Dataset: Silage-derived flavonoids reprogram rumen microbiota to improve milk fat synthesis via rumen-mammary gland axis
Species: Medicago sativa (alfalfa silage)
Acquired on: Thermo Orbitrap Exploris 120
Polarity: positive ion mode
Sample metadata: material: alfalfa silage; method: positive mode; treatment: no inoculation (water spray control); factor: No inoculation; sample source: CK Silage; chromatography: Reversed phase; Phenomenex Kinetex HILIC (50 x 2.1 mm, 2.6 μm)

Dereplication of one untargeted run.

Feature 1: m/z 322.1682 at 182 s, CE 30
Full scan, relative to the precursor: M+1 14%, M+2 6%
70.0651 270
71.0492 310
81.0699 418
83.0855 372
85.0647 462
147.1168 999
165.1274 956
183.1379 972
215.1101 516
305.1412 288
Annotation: Ion C14H28NO5S+, likely [M+H]+ of C14H27NO5S; structure open. Class: Carboxylic acids and derivatives. Estimated probability 0.96.

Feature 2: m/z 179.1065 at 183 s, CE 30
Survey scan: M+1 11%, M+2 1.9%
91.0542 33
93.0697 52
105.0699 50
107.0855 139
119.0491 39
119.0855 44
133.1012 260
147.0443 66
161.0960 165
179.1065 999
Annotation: The ion is C11H15O2+. Possibly formed in the source. Estimated probability 1.00.

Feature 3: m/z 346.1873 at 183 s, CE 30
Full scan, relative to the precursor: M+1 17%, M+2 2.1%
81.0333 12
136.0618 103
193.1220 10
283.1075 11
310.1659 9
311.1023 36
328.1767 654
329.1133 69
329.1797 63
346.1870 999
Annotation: Formula only (level 4): C17H23N5O3, [M+H]+.

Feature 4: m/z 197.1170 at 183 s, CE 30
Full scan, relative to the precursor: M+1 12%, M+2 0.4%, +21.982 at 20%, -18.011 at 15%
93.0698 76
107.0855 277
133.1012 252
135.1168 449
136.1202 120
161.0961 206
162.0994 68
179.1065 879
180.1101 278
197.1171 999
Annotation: Putatively Loliolide (C11H16O3, [M+H]+): C12(C)CC(O)CC(C)(C)C1=CC(=O)O2. (Organoheterocyclic compounds > Benzofurans)

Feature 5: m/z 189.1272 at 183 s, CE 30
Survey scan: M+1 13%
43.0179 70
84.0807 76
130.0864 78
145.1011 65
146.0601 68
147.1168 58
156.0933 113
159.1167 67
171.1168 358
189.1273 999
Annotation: Precursor ion composition C13H17O+; no structure assigned.

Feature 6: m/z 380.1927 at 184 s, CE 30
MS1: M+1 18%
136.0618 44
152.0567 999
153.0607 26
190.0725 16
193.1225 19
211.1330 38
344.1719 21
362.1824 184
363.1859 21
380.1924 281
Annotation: Best ion formula, uncertain: C17H26N5O5+. Estimated probability 0.79.

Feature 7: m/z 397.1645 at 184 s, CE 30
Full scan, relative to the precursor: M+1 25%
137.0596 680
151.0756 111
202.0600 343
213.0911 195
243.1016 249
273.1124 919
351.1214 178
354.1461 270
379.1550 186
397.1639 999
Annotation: The ion is C23H25O6+. Estimated probability 0.98.

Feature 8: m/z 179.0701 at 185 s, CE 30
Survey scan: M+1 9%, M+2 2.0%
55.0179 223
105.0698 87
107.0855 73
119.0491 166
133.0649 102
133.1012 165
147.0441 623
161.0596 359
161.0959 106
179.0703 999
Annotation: Formula C10H10O3, ion [M+H]+. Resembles Coniferyl aldehyde (COc1cc(C=CC=O)ccc1O) but not peak for peak; possibly an isomer. (Phenols)

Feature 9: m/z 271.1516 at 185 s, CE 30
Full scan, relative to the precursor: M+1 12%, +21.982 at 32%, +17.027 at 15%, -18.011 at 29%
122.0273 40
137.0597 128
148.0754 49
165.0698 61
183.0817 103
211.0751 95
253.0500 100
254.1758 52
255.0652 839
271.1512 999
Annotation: Not annotated.

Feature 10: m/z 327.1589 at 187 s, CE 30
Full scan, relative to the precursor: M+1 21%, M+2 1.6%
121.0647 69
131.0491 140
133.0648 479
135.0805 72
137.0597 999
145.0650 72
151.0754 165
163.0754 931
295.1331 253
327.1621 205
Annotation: The ion is C20H23O4+. Possibly formed in the source. Estimated probability 1.00.

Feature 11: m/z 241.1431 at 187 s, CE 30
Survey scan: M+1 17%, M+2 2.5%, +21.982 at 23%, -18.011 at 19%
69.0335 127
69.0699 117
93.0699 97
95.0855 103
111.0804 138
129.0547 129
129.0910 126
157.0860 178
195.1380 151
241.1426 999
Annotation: Ion C13H21O4+, likely [M+H]+ of C13H20O4; structure open. Estimated probability 0.90.

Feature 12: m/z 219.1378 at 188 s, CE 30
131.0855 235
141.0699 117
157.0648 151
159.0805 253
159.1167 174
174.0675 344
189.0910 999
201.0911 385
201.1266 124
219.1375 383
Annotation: The ion is C14H19O2+. Estimated probability 0.93.

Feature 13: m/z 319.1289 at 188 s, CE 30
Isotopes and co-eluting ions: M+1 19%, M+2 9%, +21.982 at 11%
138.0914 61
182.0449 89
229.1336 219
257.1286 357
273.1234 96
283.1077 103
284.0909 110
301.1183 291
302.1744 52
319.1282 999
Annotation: The ion is C16H19N2O5+. Estimated probability 0.98.

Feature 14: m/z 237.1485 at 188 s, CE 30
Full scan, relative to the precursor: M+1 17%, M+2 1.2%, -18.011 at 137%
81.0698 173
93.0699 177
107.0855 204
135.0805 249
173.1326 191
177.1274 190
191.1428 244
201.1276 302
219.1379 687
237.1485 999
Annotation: The ion is C14H21O3+. Estimated probability 1.00.

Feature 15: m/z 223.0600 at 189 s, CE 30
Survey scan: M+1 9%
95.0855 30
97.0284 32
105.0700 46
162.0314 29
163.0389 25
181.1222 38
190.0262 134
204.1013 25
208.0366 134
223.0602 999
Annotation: Ion C11H11O5+, likely [M+H]+ of C11H10O5; structure open. Estimated probability 0.93.
Candidates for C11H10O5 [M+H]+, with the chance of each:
  Fraxidin, COc1cc2ccc(=O)oc2c(O)c1OC (0.06)
  Isofraxidin, COc1cc2ccc(=O)oc2c(OC)c1O (0.05)
  6-hydroxy-7,8-dimethoxycoumarin, COc1c(O)cc2ccc(=O)oc2c1OC (0.03)
  something else (0.86)

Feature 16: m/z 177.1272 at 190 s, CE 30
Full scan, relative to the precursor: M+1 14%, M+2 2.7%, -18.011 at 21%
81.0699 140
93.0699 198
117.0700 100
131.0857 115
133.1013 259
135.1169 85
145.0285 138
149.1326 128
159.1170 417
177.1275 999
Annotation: The ion is C12H17O+. Estimated probability 1.00.

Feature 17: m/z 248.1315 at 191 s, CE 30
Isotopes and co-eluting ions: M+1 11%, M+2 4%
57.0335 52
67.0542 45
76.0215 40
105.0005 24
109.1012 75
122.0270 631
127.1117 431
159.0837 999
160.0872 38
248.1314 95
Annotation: Ion C11H22NO3S+, likely [M+H]+ of C11H21NO3S; structure open. Class: Carboxylic acids and derivatives. Estimated probability 0.99.
Candidates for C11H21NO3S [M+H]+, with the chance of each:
  CCCCCC(=O)CCSCC(N)C(=O)O (in silico) (0.10)
  something else (0.90)

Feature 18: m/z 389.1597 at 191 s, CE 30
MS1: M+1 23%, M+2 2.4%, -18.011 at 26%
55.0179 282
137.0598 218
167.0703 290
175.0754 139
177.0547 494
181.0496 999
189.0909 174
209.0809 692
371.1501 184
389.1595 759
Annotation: The ion is C21H25O7+. Class: Furanoid lignans. Estimated probability 1.00.

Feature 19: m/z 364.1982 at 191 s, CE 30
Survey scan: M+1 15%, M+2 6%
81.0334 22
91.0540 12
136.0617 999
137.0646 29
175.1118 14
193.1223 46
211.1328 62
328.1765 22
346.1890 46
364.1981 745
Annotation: Best ion formula, uncertain: C17H26N5O4+. Estimated probability 0.66.

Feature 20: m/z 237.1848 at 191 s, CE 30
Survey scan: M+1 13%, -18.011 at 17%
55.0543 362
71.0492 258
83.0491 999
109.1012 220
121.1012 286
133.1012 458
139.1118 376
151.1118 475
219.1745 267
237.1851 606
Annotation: The ion is C15H25O2+. Estimated probability 1.00.

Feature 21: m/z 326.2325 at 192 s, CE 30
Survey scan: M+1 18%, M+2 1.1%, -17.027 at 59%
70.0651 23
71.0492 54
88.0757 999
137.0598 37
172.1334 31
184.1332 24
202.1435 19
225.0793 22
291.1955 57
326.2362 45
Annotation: The ion is C18H32NO4+. Estimated probability 0.99.

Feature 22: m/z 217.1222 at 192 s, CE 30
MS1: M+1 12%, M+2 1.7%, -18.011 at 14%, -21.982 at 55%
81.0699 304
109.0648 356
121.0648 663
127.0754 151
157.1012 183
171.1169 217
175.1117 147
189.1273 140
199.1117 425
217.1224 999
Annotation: The ion is C14H17O2+. Estimated probability 0.99.

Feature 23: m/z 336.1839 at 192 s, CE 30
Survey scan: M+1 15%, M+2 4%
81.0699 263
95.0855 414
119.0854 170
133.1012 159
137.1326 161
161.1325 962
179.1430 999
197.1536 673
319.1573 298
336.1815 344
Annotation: Ion C15H30NO5S+, likely [M+H]+ of C15H29NO5S; structure open. Estimated probability 0.98.

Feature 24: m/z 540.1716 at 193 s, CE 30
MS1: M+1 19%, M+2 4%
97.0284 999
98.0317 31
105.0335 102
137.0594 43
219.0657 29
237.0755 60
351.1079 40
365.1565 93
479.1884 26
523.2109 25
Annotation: Ion C24H30NO13+, likely [M+NH4]+ of C24H26O13; structure open. Estimated probability 0.92.
Candidates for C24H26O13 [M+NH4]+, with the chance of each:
  O=C(OCC1(O)COC(OC2C(Oc3ccc(O)c(C(=O)O)c3)OCC(O)C2O)C1O)c1ccccc1 (in silico) (0.23)
  something else (0.77)

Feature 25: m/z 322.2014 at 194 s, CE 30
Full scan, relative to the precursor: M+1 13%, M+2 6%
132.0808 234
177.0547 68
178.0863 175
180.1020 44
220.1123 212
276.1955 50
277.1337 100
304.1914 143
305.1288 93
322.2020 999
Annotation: The ion is C18H28NO4+. Estimated probability 0.98.

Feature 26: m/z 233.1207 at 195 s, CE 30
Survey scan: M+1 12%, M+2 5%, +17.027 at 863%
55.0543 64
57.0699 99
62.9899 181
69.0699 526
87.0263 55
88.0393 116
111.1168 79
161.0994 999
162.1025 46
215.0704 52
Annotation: Best ion formula, uncertain: C11H21O3S+. Estimated probability 0.53.

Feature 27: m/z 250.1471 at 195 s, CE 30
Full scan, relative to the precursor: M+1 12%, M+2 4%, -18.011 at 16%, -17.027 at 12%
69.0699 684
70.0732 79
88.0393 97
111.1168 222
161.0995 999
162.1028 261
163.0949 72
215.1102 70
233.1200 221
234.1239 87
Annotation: The ion is C11H24NO3S+. Class: Carboxylic acids and derivatives. Estimated probability 0.99.

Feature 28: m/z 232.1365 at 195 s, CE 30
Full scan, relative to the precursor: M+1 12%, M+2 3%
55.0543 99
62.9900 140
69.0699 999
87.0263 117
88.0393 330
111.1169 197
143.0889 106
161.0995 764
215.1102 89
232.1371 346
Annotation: The ion is C11H22NO2S+. Class: Carboxylic acids and derivatives. Estimated probability 0.93.
Candidates, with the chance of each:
  CCCCCCC(O)CSCC(N)C(=O)O as [M+H-H2O]+ (in silico) (0.07)
  2-heptyl-1,3-thiazolidine-4-carboxylic acid, CCCCCCCC1NC(C(=O)O)CS1 as [M+H]+ (0.06)
  something else (0.87)

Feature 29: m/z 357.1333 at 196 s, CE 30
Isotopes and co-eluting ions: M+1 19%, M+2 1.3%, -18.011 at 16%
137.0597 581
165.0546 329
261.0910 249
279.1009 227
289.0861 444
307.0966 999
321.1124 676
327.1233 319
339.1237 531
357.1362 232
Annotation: The ion is C20H21O6+. Estimated probability 1.00.

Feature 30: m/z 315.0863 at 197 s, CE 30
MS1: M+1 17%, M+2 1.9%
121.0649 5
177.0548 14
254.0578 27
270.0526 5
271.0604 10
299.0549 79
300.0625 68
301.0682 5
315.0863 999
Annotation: [M+H]+ of Velutin (C17H14O6); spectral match. COc1cc(O)c2c(=O)cc(-c3ccc(O)c(OC)c3)oc2c1 Alternative with the same formula: 3,7-Dihydroxy-3',4'-dimethoxyflavone (COc1ccc(-c2oc3cc(O)ccc3c(=O)c2O)cc1OC). (Phenylpropanoids and polyketides > Flavonoids)

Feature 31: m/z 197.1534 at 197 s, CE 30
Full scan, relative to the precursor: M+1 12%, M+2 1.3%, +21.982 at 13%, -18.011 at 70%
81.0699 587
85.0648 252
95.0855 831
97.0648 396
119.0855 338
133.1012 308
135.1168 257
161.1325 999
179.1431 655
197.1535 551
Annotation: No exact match. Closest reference: 12-Hydroxy lauric acid, O=C(O)CCCCCCCCCCCO ([M+H-H2O]+ 199.1693), shifted by -2.0157 (-H2). That gives C12H21O2+. The formula is firmer than the structure.

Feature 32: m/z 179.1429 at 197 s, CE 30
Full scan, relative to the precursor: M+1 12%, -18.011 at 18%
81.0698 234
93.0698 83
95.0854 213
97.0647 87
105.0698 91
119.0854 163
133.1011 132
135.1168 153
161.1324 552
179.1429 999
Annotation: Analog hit: 10-Hydroxydecanoic acid | O=C(O)CCCCCCCCCO | [M+H-2H2O]+ | delta +26.0157 | +C2H2. Ion formula C12H19O+. Probably C2H2 more (two carbons and a double bond); the site is not known. The link is tentative. Possibly an in-source product of 31.

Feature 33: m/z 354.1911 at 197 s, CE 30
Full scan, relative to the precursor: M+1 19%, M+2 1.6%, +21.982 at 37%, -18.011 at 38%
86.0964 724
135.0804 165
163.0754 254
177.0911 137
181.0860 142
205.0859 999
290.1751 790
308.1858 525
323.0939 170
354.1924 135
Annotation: Ion C18H28NO6+, likely [M+H]+ of C18H27NO6; structure open. Class: Carboxylic acids and derivatives. Estimated probability 0.93.
Candidates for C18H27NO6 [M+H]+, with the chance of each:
  CCC(C)C(NC(=O)CC1CCC(=O)C1CC=CCC(=O)O)C(=O)O (0.47)
  something else (0.53)

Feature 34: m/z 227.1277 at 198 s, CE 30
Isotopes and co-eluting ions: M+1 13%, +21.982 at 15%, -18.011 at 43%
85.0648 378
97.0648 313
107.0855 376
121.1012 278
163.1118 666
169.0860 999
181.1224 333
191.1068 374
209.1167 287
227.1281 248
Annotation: The ion is C12H19O4+. Estimated probability 1.00.

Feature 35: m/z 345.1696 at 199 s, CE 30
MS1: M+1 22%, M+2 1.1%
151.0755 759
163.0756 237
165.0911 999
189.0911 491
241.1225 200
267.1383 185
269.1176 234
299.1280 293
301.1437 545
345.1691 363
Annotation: The ion is C20H25O5+. Estimated probability 0.99.

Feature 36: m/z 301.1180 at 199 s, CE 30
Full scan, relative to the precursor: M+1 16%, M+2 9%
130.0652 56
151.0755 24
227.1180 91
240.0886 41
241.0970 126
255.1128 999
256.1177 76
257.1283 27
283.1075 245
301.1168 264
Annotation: Ion C16H17N2O4+, likely [M+H]+ of C16H16N2O4; structure open. Estimated probability 0.85.
Candidates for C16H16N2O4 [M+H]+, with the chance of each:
  C=CC1=C(C)C(=CC2=C(C)C(=CCC(=O)O)C(=O)N2)NC1=O (in silico) (0.05)
  C=CC1=C(C)C(=O)NC1=CC1=C(C)C(=CCC(=O)O)C(=O)N1 (in silico) (0.05)
  something else (0.90)

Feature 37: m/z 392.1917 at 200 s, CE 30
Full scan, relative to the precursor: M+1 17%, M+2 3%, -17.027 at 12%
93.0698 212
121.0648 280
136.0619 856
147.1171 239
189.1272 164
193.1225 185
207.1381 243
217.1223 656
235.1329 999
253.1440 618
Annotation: Ion C17H30NO9+, likely [M+NH4]+ of C17H26O9; structure open. This ion alone may not settle the call. Estimated probability 0.90.

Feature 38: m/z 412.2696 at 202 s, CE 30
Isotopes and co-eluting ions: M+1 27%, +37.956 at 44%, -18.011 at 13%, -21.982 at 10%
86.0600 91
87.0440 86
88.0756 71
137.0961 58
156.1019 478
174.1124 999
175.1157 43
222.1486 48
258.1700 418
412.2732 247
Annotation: Level 4: C22H37NO6 | [M+H]+.
